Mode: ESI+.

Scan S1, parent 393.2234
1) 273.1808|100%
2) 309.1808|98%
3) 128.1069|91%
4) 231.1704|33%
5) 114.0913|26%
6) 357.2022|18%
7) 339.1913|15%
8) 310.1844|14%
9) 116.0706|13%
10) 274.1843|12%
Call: Best ion formula, uncertain: C17H33N2O8+. Confidence 0.55. It comes off at 154 s.
Assigned peaks: 357.2022 = C17H29N2O6+ (loss of 2 H2O) | 339.1913 = C17H27N2O5+ (loss of 3 H2O) | 309.1808 = C16H25N2O4+ (loss of CH8O4) | 273.1808 = C13H25N2O4+ | 231.1704 = C11H23N2O3+ | 128.1069 = C7H14NO+ | 116.0706 = C5H10NO2+ | 114.0913 = C6H12NO+

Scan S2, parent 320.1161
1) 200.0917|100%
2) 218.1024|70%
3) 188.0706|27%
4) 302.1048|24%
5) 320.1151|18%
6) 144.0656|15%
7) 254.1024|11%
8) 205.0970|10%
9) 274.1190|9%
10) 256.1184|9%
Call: Best ion formula, uncertain: C13H22NO6S+. Another ion of the same compound would help confirm this. Confidence 0.86. It comes off at 111 s.
Assigned peaks: 320.1151 = precursor | 302.1048 = C13H20NO5S+ (loss of H2O) | 256.1184 = C12H18NO5+ (loss of CH4OS) | 254.1024 = C12H16NO5+ (loss of CH6OS) | 218.1024 = C9H16NO5+ | 200.0917 = C9H14NO4+ | 188.0706 = C11H10NO2+ | 144.0656 = C6H10NO3+

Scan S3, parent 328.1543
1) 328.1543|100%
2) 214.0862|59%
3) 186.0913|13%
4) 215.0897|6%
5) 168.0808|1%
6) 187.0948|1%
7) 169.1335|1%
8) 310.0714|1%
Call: C19H22NO4+; most likely C19H21NO4 as [M+H]+. No structure assigned. Confidence 0.74. It comes off at 220 s.
Assigned peaks: 328.1543 = precursor | 214.0862 = C13H12NO2+ | 186.0913 = C12H12NO+

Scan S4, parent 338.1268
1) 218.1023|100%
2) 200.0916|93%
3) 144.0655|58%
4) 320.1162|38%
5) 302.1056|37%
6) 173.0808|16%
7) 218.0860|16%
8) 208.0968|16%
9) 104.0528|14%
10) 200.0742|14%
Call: C13H24NO7S+; most likely C13H23NO7S as [M+H]+. No structure assigned. Confidence 0.90. It comes off at 113 s.
Assigned peaks: 320.1162 = C13H22NO6S+ (loss of H2O) | 302.1056 = C13H20NO5S+ (loss of 2 H2O) | 218.1023 = C9H16NO5+ | 208.0968 = C11H14NO3+ | 200.0916 = C9H14NO4+ | 200.0742 = C9H14NO2S+ | 173.0808 = C8H13O4+ | 144.0655 = C6H10NO3+ | 104.0528 = C4H10NS+

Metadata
Organism or sample type: Streptomyces sp. BK561
MS platform: Q Exactive
Run details: extract: methanol-water (1:1); method: C18 reverse phase, positive mode, Q Exactive; material: culture supernatant; medium: R2A; strain: Streptomyces sp. BK561
Data set: Populus trees 153 microbial isolates
